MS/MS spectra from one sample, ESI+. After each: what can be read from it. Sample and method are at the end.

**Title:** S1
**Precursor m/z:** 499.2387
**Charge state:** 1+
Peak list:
• (184.072, 16)
• (238.102, 28) [C16H13FN+]
• (264.083, 13)
• (338.154, 39)
• (339.159, 11)
• (346.130, 10) [C21H18N2O3+•]
• (380.200, 100)
• (381.206, 19)
• (406.180, 18)
• (433.190, 23)
• (485.326, 16)
• (496.336, 23)
• (497.275, 43)
• (499.237, 72) [C31H32FN2O3+ (precursor)]
Assignment: Likely formula C31H31FN2O3 ([M+H]+, ion C31H32FN2O3+). Likely class: Pyrroles. Elutes at 6.0 min.
Candidates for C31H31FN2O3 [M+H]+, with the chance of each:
  CC(C)c1c(C(=O)Nc2ccccc2)c(-c2ccccc2)c(-c2ccc(F)cc2)n1CCC1OCCO1 (37%)
  CC(C)c1c(C(=O)Nc2ccccc2)c(-c2ccccc2)c(-c2ccc(F)cc2)n1CCCCC(=O)O (21%)
  CCOC(=O)CCn1c(-c2ccc(F)cc2)c(-c2ccccc2)c(C(=O)Nc2ccccc2)c1C(C)C (9%)
  Cc1c(C(=O)Nc2ccccc2)c(-c2ccccc2)c(-c2ccc(F)cc2)n1CCC1CC(O)CCO1 (7%)
  something else (26%)

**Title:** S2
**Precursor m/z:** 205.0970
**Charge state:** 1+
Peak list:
• (94.038, 8)
• (95.046, 14)
• (118.064, 20) [C8H8N+]
• (119.071, 9)
• (125.006, 17)
• (130.061, 8)
• (132.080, 21) [C9H10N+]
• (142.066, 9) [C10H8N+]
• (143.066, 8)
• (144.080, 9) [C10H10N+]
• (146.059, 38)
• (188.069, 100) [C11H10NO2+]
• (189.077, 22) [C11H11NO2+•]
• (205.094, 9) [C11H13N2O2+ (precursor)]
Assignment: Likely formula C11H12N2O2 ([M+H]+, ion C11H13N2O2+). Elutes at 2.1 min.
Candidates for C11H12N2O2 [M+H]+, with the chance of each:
  2-(1H-indol-3-ylmethylamino)acetic acid, O=C(O)CNCc1c[nH]c2ccccc12 (21%)
  Tryptophan, NC(Cc1c[nH]c2ccccc12)C(=O)O (9%)
  something else (70%)

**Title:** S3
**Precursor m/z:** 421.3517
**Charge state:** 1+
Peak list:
• (85.098, 19)
• (89.059, 100)
• (97.101, 20) [C7H13+]
• (107.069, 15)
• (133.085, 65)
• (155.012, 11)
• (177.112, 39)
• (227.237, 12) [C15H31O+]
• (239.149, 61) [C10H23O6+]
• (255.228, 23)
• (271.261, 17) [C17H35O2+]
• (315.283, 11)
• (419.229, 15)
• (421.350, 92) [C23H49O6+ (precursor)]
Assignment: Likely formula C23H48O6 ([M+H]+, ion C23H49O6+). Likely class: Organooxygen compounds. Elutes at 7.0 min.
Candidates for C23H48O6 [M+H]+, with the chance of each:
  2-[2-[2-[2-(2-tridecoxyethoxy)ethoxy]ethoxy]ethoxy]ethanol, CCCCCCCCCCCCCOCCOCCOCCOCCOCCO (30%)
  something else (70%)

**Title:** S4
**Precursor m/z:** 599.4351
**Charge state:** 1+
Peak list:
• (89.058, 54)
• (102.066, 20)
• (117.090, 27) [C6H13O2+]
• (124.080, 17)
• (133.085, 100) [C6H13O3+]
• (146.093, 30)
• (155.099, 24)
• (166.090, 20)
• (168.107, 19)
• (175.131, 15) [C9H19O3+]
• (177.111, 42)
• (188.101, 22)
• (199.122, 31)
• (597.345, 16)
Assignment: Likely formula C30H62O11 ([M+H]+, ion C30H63O11+). Elutes at 5.0 min.

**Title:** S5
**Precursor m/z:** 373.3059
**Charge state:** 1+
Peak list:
• (111.121, 6)
• (115.086, 100) [C5H11N2O+]
• (116.032, 7)
• (116.067, 20)
• (116.092, 13)
• (133.097, 9) [C5H13N2O2+]
• (143.088, 6)
• (195.113, 6) [C10H15N2O2+]
• (268.262, 26) [C17H34NO+]
• (337.281, 18)
• (355.218, 7)
• (355.297, 19) [C20H39N2O3+]
• (357.053, 9)
• (373.304, 90) [C20H41N2O4+ (precursor)]
Assignment: Likely formula C20H40N2O4 ([M+H]+, ion C20H41N2O4+). Elutes at 5.4 min.

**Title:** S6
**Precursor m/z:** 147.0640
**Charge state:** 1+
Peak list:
• (83.049, 6) [C5H7O+]
• (101.059, 72) [C5H9O2+]
• (104.047, 5)
• (111.045, 35)
• (112.026, 4)
• (129.053, 100) [C6H9O3+]
• (134.037, 7)
• (147.064, 17) [C6H11O4+ (precursor)]
Assignment: Likely formula C6H10O4 ([M+H]+, ion C6H11O4+). Likely class: Fatty Acyls. Elutes at 1.7 min.

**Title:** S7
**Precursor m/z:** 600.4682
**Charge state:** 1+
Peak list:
• (85.100, 3)
• (89.059, 29) [C4H9O2+]
• (117.091, 5) [C6H13O2+]
• (133.085, 23) [C6H13O3+]
• (169.195, 5) [C12H25+]
• (177.112, 13)
• (221.136, 4)
• (257.246, 6) [C16H33O2+]
• (265.161, 3)
• (415.255, 3) [C18H39O10+]
• (583.442, 27) [C30H63O10+]
• (584.445, 10)
• (585.448, 4)
• (600.468, 100) [C30H66NO10+ (precursor)]
Assignment: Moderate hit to Polidocanol, CCCCCCCCCCCCOCCOCCOCCOCCOCCOCCOCCOCCOCCO; C30H62O10 as [M+NH4]+. The formula is firmer than the structure. Chain isomers are possible. Compound class: Organooxygen compounds. Elutes at 6.6 min.

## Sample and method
Source: Homo sapiens
Mass spectrometer: maXis
Study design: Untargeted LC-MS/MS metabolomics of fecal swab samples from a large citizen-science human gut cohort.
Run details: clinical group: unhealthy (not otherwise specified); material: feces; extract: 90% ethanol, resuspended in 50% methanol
Data set: AmericanGut3K dataset
